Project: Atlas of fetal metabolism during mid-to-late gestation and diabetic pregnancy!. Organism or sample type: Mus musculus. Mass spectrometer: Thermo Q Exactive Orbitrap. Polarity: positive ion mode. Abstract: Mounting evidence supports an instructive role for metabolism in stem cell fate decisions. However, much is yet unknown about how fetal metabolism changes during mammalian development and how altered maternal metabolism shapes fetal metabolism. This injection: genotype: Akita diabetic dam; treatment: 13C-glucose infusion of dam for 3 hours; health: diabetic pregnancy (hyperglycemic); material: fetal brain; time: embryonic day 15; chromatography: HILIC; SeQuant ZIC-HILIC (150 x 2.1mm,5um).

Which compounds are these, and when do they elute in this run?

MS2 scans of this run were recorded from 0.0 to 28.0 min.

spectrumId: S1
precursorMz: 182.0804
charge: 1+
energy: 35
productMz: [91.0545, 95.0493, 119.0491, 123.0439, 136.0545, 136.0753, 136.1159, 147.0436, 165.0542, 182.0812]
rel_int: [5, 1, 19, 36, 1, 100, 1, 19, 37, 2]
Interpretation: C9H11NO3, seen as [M+H]+. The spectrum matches Tyrosine, C(=O)(O)C(N)Cc1ccc(O)cc1 (MSI level 2). Compound class: Carboxylic acids and derivatives. Elutes at 5.8 min.
Assigned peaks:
182.0812 C9H12NO3+ (precursor)
165.0542 C9H9O3+
147.0436 C9H7O2+
136.0753 C8H10NO+
123.0439 C7H7O2+
119.0491 C8H7O+
95.0493 C6H7O+
91.0545 C7H7+

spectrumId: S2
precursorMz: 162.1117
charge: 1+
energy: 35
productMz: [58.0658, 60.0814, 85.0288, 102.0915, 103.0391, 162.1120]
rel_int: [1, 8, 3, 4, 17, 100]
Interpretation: The ion is C7H16NO3+. Confidence 1.00. Elutes at 6.0 min.
Assigned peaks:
162.1120 C7H16NO3+ (precursor)
103.0391 C4H7O3+
102.0915 C5H12NO+
85.0288 C4H5O2+
60.0814 C3H10N+

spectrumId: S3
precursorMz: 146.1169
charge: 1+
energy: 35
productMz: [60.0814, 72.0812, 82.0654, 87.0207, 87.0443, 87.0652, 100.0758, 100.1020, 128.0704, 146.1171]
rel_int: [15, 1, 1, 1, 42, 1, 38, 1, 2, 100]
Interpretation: The ion is C7H16NO2+. Confidence 1.00. Elutes at 6.2 min.
Assigned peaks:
146.1171 C7H16NO2+ (precursor)
100.0758 C5H10NO+
87.0443 C4H7O2+
60.0814 C3H10N+

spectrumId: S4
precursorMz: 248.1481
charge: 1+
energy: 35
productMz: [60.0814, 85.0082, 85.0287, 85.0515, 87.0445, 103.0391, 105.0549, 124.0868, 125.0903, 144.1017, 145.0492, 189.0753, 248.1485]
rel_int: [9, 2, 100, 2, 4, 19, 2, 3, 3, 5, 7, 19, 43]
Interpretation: CAR 4:0;O, C11H21NO5, [M+H]+ (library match). Belongs to acylcarnitine. Elutes at 5.1 min.
Assigned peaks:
248.1485 C11H22NO5+ (precursor)
189.0753 C8H13O5+
144.1017 C7H14NO2+
103.0391 C4H7O3+
85.0287 C4H5O2+
60.0814 C3H10N+

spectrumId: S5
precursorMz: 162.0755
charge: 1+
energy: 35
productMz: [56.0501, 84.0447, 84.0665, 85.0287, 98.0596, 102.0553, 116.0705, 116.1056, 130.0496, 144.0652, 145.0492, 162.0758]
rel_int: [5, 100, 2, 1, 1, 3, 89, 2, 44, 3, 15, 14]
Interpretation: [M+H]+ of Glutamic acid gamma methyl ester (C6H11NO4); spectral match. COC(=O)CCC(N)C(=O)O. Elutes at 4.8 min.
Assigned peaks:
162.0758 C6H12NO4+ (precursor)
145.0492 C6H9O4+
144.0652 C6H10NO3+
130.0496 C5H8NO3+
116.0705 C5H10NO2+
102.0553 C4H8NO2+ from *CCC(N)C(=O)O
98.0596 C5H8NO+
85.0287 C4H5O2+
84.0447 C4H6NO+
56.0501 C3H6N+

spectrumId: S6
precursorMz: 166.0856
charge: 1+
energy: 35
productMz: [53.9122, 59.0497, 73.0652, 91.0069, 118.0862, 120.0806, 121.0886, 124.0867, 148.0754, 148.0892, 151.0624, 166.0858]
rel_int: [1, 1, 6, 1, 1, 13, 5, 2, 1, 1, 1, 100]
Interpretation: C9H12NO2+; most likely C9H11NO2 as [M+H]+. No structure assigned. Confidence 0.96. Elutes at 5.2 min.
Assigned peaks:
166.0858 C9H12NO2+ (precursor)
148.0754 C9H10NO+
121.0886 C8H11N+•
120.0806 C8H10N+
73.0652 C4H9O+
59.0497 C3H7O+
Structure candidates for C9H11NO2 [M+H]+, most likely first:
0.24 2-(4-aminophenyl)propanoic acid, CC(C(=O)O)c1ccc(N)cc1
0.05 2-methyl-2-pyridin-3-ylpropanoic acid, CC(C)(C(=O)O)c1cccnc1
0.04 2-(6-methyl-3-pyridinyl)propanoic acid, Cc1ccc(C(C)C(=O)O)cn1
0.67 not listed

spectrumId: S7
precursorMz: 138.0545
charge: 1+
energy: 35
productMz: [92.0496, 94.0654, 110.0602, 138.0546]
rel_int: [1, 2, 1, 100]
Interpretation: The ion is C7H8NO2+. Class: Pyridines and derivatives. Confidence 1.00. Elutes at 5.3 min.
Assigned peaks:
138.0546 C7H8NO2+ (precursor)
110.0602 C6H8NO+
94.0654 C6H8N+
92.0496 C6H6N+

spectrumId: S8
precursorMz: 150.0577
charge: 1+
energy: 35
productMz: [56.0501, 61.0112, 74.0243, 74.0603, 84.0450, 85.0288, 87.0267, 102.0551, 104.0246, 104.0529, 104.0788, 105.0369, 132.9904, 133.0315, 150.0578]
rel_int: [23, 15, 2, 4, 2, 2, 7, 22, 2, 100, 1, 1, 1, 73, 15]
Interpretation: C5H11NO2S, seen as [M+H]+. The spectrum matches Methionine, CSCCC(N)C(=O)O (MSI level 2). Compound class: Carboxylic acids and derivatives. Elutes at 5.1 min.
Assigned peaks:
150.0578 C5H12NO2S+ (precursor)
133.0315 C5H9O2S+
105.0369 C4H9OS+
104.0529 C4H10NS+
102.0551 C4H8NO2+
87.0267 C4H7S+
85.0288 C4H5O2+
84.0450 C4H6NO+
74.0603 C3H8NO+
74.0243 C2H4NO2+
61.0112 C2H5S+
56.0501 C3H6N+

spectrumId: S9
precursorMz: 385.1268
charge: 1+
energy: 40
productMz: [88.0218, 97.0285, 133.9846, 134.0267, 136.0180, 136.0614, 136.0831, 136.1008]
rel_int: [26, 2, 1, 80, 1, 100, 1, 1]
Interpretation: [M+H]+ of C14H20N6O5S: S-adenosylhomocysteine, Nc1ncnc2c1ncn2C1OC(CSCCC(N)C(=O)O)C(O)C1O. Class: 5'-deoxyribonucleosides. Confidence 0.91. Elutes at 6.2 min.
Assigned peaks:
136.0614 C5H6N5+ protonated adenine
134.0267 C4H8NO2S+ from *SCCC(N)C(=O)O
88.0218 C3H6NS+
Structure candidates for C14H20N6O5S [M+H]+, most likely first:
0.91 S-adenosylhomocysteine, Nc1ncnc2c1ncn2C1OC(CSCCC(N)C(=O)O)C(O)C1O
0.09 not listed

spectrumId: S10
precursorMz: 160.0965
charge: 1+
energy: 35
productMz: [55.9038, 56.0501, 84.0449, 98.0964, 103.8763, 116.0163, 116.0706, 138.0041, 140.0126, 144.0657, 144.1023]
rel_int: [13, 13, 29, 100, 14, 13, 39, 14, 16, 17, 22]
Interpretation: The ion is C7H14NO3+. Confidence 0.97. Elutes at 5.4 min.
Assigned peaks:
144.0657 C6H10NO3+
116.0706 C5H10NO2+
98.0964 C6H12N+
84.0449 C4H6NO+
56.0501 C3H6N+
Structure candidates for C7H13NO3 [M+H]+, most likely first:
0.07 3-hydroxy-2-(prop-2-enylamino)butanoic acid, C=CCNC(C(=O)O)C(C)O
0.03 1-(1-hydroxyethyl)pyrrolidine-2-carboxylic acid, CC(O)N1CCCC1C(=O)O
0.90 not listed

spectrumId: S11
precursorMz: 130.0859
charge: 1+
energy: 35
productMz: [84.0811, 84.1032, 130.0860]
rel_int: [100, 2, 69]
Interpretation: C6H12NO2+; most likely C6H11NO2 as [M+H]+. No structure assigned. Class: Carboxylic acids and derivatives. Confidence 0.97. Elutes at 5.4 min.
Assigned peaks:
130.0860 C6H12NO2+ (precursor)
84.0811 C5H10N+

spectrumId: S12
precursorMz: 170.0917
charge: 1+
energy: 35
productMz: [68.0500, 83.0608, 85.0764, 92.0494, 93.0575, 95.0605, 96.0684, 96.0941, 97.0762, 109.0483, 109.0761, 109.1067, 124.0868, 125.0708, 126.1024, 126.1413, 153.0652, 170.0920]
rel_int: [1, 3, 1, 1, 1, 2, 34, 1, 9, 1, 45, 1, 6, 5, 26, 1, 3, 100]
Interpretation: Neutral formula C7H11N3O2 ([M+H]+); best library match 3-methylhistidine, SMILES Cn1cncc1CC(N)C(=O)O. Alternative with the same formula: 1-Methyl-L-histidine (Cn1cnc(CC(N)C(=O)O)c1). Belongs to Organic acids and derivatives > Carboxylic acids and derivatives. Elutes at 5.6 min.
Assigned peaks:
170.0920 C7H12N3O2+ (precursor)
153.0652 C7H9N2O2+
126.1024 C6H12N3+
125.0708 C6H9N2O+
124.0868 C6H10N3+
109.0761 C6H9N2+
97.0762 C5H9N2+
95.0605 C5H7N2+
85.0764 C4H9N2+
83.0608 C4H7N2+
68.0500 C4H6N+

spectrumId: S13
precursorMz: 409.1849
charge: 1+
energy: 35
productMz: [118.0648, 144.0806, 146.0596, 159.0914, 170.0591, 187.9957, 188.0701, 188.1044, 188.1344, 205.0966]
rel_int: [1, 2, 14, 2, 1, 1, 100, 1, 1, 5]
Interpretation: The ion is C22H25N4O4+. Class: Indoles and derivatives. Confidence 0.99. Elutes at 5.0 min.
Assigned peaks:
205.0966 C11H13N2O2+
188.0701 C11H10NO2+
146.0596 C9H8NO+
Structure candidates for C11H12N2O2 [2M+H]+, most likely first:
0.30 Tryptophan, NC(Cc1c[nH]c2ccccc12)C(=O)O
0.70 not listed

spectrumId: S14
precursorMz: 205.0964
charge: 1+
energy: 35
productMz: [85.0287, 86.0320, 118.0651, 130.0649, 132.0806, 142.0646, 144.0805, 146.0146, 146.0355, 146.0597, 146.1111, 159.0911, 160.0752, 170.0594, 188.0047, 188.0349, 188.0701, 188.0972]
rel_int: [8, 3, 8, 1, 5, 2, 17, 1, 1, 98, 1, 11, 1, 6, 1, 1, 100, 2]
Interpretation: Tryptophan, C11H12N2O2, [M+H]+, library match (level 2). SMILES NC(Cc1c[nH]c2ccccc12)C(=O)O Could also be O=C(O)CNCc1c[nH]c2ccccc12. Compound class: Organoheterocyclic compounds / Indoles and derivatives. Elutes at 5.2 min.
Assigned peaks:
188.0701 C11H10NO2+
170.0594 C11H8NO+
160.0752 C10H10NO+
159.0911 C10H11N2+
146.0597 C9H8NO+
144.0805 C10H10N+
142.0646 C10H8N+
132.0806 C9H10N+
130.0649 C9H8N+
118.0651 C8H8N+

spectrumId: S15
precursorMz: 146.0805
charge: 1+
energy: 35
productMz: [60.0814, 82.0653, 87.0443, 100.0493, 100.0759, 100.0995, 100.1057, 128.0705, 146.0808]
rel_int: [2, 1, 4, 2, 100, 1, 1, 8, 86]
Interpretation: C6H12NO3+; most likely C6H11NO3 as [M+H]+. No structure assigned. Class: Carboxylic acids and derivatives. Confidence 0.95. Elutes at 6.0 min.
Assigned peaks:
146.0808 C6H12NO3+ (precursor)
128.0705 C6H10NO2+
100.0759 C5H10NO+
Structure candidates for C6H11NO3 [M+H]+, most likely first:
0.30 CN1CC(O)CC1C(=O)O
0.09 O=C(O)C1CCC(O)CN1
0.61 not listed

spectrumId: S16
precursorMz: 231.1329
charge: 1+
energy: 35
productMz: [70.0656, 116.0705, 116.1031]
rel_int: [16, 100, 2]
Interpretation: The ion is C10H19N2O4+. Class: Carboxylic acids and derivatives. Confidence 1.00. Elutes at 5.9 min.
Assigned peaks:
116.0705 C5H10NO2+
70.0656 C4H8N+

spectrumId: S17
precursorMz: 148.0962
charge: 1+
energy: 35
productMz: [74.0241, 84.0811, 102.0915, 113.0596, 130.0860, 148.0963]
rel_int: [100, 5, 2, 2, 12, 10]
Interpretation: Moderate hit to Hydroxyisoleucine, CC(O)C(C)C(N)C(=O)O; C6H13NO3 as [M+H]+. The formula is firmer than the structure. Belongs to Organic acids and derivatives / Carboxylic acids and derivatives. Elutes at 5.6 min.
Assigned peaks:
148.0963 C6H14NO3+ (precursor)
130.0860 C6H12NO2+
113.0596 C6H9O2+
102.0915 C5H12NO+
84.0811 C5H10N+
74.0241 C2H4NO2+
